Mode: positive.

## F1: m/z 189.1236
dominant (>50%) | 86.0965 [C5H12N+], 132.1019 [C6H14NO2+ (C2H3NO lost)], 143.1178 [C7H15N2O+ (CH2O2 lost)]
intermediate (15-50%) | 159.0805
minor (<15%) | 56.9652, 161.0121, 161.0956, 84.0808 [C5H10N+], 171.0803, 75.0556 [C2H7N2O+], 72.0810 [C4H10N+], 189.1239 [C8H17N2O3+ (precursor)], 161.0606, 131.0853, 126.0910 [C7H12NO+ (CH5NO2 lost)], 70.0656, 143.0018, 96.0443, 82.0515
Identity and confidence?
Likely formula C8H16N2O3 ([M+H]+, ion C8H17N2O3+). Retention time: 37 s.
Structure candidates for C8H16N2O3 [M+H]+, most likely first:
  Gly-Ile, CCC(C)C(NC(=O)CN)C(=O)O (0.15)
  Gly-Leu, CC(C)CC(NC(=O)CN)C(=O)O (0.12)
  something else (0.73)

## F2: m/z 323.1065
dominant (>50%) | 189.0694 [C7H13N2O2S+]
intermediate (15-50%) | 323.1054 [C15H19N2O4S+ (precursor)], 107.0490 [C7H7O+]
minor (<15%) | 84.0808 [C5H10N+], 143.0641 [C6H11N2S+], 305.0946 [C15H17N2O3S+ (H2O lost)], 69.0450 [C3H5N2+], 70.0656 [C4H8N+], 126.0372 [C6H8NS+], 86.0966 [C5H12N+], 122.0603 [C7H8NO+], 97.9380, 160.0423, 70.0169
Best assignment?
Likely formula C15H18N2O4S ([M+H]+, ion C15H19N2O4S+). Retention time: 41 s.

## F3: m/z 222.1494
dominant (>50%) | 222.1490 [C13H20NO2+ (precursor)]
intermediate (15-50%) | 122.0964 [C8H12N+]
minor (<15%) | 101.0598 [C5H9O2+], 55.0548 [C4H7+], 83.0492 [C5H7O+], 59.0496, 209.2581, 131.8457, 79.9114
Identity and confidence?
Composition C13H20NO2+; not identified further. Retention time: 78 s.
Structure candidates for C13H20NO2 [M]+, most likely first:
  Cc1cc(C)[n+](CCCCC(=O)O)c(C)c1 (in silico) (0.14)
  something else (0.86)

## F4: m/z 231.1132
dominant (>50%) | 158.0965 [C11H12N+ (C2H3NO2 lost)]
intermediate (15-50%) | 188.0708 [C11H10NO2+ (C2H5N lost)], 144.0807 [C10H10N+ (C3H5NO2 lost)], 130.0651 [C9H8N+ indolylmethyl (quinolinium)], 214.0859 [C13H12NO2+ (NH3 lost)], 231.1128 [C13H15N2O2+ (precursor)], 146.0605 [C9H8NO+ (C4H7NO lost)], 168.0807 [C12H10N+ (CH5NO2 lost)]
minor (<15%) | 84.9599, 192.9110, 185.1080 [C12H13N2+ (CH2O2 lost)], 146.0966, 210.9216, 72.0811, 154.0647 [C11H8N+ (C2H7NO2 lost)], 170.0971 [C12H12N+ (CH3NO2 lost)], 74.0239 [C2H4NO2+], 118.0653 [C8H8N+], 196.0737, 106.9241
Identity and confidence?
Level 2: Tetrahydroharman-3-carboxylic acid | C13H14N2O2 | [M+H]+ | CC1NC(C(=O)O)Cc2c1[nH]c1ccccc21. Retention time: 102 s.

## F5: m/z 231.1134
dominant (>50%) | 158.0966 [C11H12N+ (C2H3NO2 lost)]
intermediate (15-50%) | 188.0707 [C11H10NO2+ (C2H5N lost)], 130.0652 [C9H8N+ indolylmethyl (quinolinium)], 214.0863 [C13H12NO2+ (NH3 lost)], 146.0601 [C9H8NO+ (C4H7NO lost)], 168.0809 [C12H10N+ (CH5NO2 lost)]
minor (<15%) | 231.1136 [C13H15N2O2+ (precursor)], 144.0809 [C10H10N+ (C3H5NO2 lost)], 154.0652 [C11H8N+ (C2H7NO2 lost)], 102.0550 [C4H8NO2+], 84.9600, 74.0241 [C2H4NO2+], 56.0500 [C3H6N+], 157.0888, 72.0811, 192.9110, 143.0731, 185.1081 [C12H13N2+ (CH2O2 lost)], 187.1230 [C12H15N2+ (CO2 lost)], 86.0966, 132.0810 [C9H10N+ (C4H5NO2 lost)], 196.0752 [C13H10NO+ (H2O + NH3 lost)]
What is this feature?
Level 2: Tetrahydroharman-3-carboxylic acid | C13H14N2O2 | [M+H]+ | CC1NC(C(=O)O)Cc2c1[nH]c1ccccc21. Retention time: 133 s.

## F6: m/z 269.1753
dominant (>50%) | 269.1750 [C15H25O4+ (precursor)], 233.1538 [C15H21O2+ (2 H2O lost)]
intermediate (15-50%) | 179.1068, 191.1431 [C13H19O+ (C2H6O3 lost)], 135.0804 [C9H11O+], 251.1643 [C15H23O3+ (H2O lost)], 215.1433 [C15H19O+ (3 H2O lost)], 151.1118, 193.1224, 173.1326 [C13H17+ (C2H8O4 lost)], 107.0856 [C8H11+], 133.1012 [C10H13+], 81.0701 [C6H9+], 95.0856 [C7H11+], 93.0700 [C7H9+], 187.1483 [C14H19+ (CH6O4 lost)], 109.1012 [C8H13+], 175.1119 [C12H15O+ (C3H10O3 lost)], 205.1589 [C14H21O+ (CH2O2 + H2O lost)]
minor (<15%) | 147.1168 [C11H15+], 163.1483 [C12H19+], 105.0699 [C8H9+]
Identity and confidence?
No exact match. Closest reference: Verrucarol, CC1=CC2OC3CC(O)C(C)(C2(CO)CC1)C31CO1 ([M+H]+ 267.1591), shifted by +2.0157 (+H2). Likely C15H24O4, observed as [M+H]+. Treat the relationship as a lead only. Retention time: 136 s.

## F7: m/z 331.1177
dominant (>50%) | 331.1175 [C18H19O6+ (precursor)]
intermediate (15-50%) | 285.1131 [C17H17O4+ (CH2O2 lost)], 229.1221 [C15H17O2+], 267.1028 [C17H15O3+ (CH2O2 + H2O lost)], 257.1164 [C16H17O3+ (C2H2O3 lost)], 243.1016 [C15H15O3+ (C3H4O3 lost)]
minor (<15%) | 239.1070 [C16H15O2+ (C2H4O4 lost)], 209.0960 [C15H13O+], 313.1068 [C18H17O5+ (H2O lost)], 84.0809, 70.0654, 237.0909 [C16H13O2+ (C2H6O4 lost)], 197.0957 [C14H13O+], 126.0915, 86.0967, 221.0968 [C16H13O+], 249.0917 [C17H13O2+ (CH6O4 lost)], 123.0440 [C7H7O2+], 197.0594 [C13H9O2+], 91.8642, 107.0493 [C7H7O+], 164.8551
Identity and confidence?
Formula C18H18O6 ([M+H]+), rings plus double bonds: 10. No structure assigned. Retention time: 161 s.

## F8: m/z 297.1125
dominant (>50%) | 149.0598 [C9H9O2+], 123.0440 [C7H7O2+]
intermediate (15-50%) | 297.1109 [C18H17O4+ (precursor)]
minor (<15%) | 107.0491 [C7H7O+], 187.0756 [C12H11O2+], 279.1024 [C18H15O3+ (H2O lost)], 161.0597 [C10H9O2+], 121.0648 [C8H9O+], 175.0754 [C11H11O2+], 121.0281 [C7H5O2+], 148.0754, 164.0707, 261.0915, 159.0812, 83.0858, 180.1013, 84.0809, 55.0547, 137.0228, 93.0701, 251.0713, 248.1203
Best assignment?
Composition C18H17O4+; not identified further. Retention time: 178 s.

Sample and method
Species: Homo sapiens
Acquired on: Q Exactive
Treatment: Rox diet
Clinical group: rheumatoid arthritis
Material: feces
Time: 14 days after diet start
Dataset: Pilot Data - Human Rheumatoid arthritis
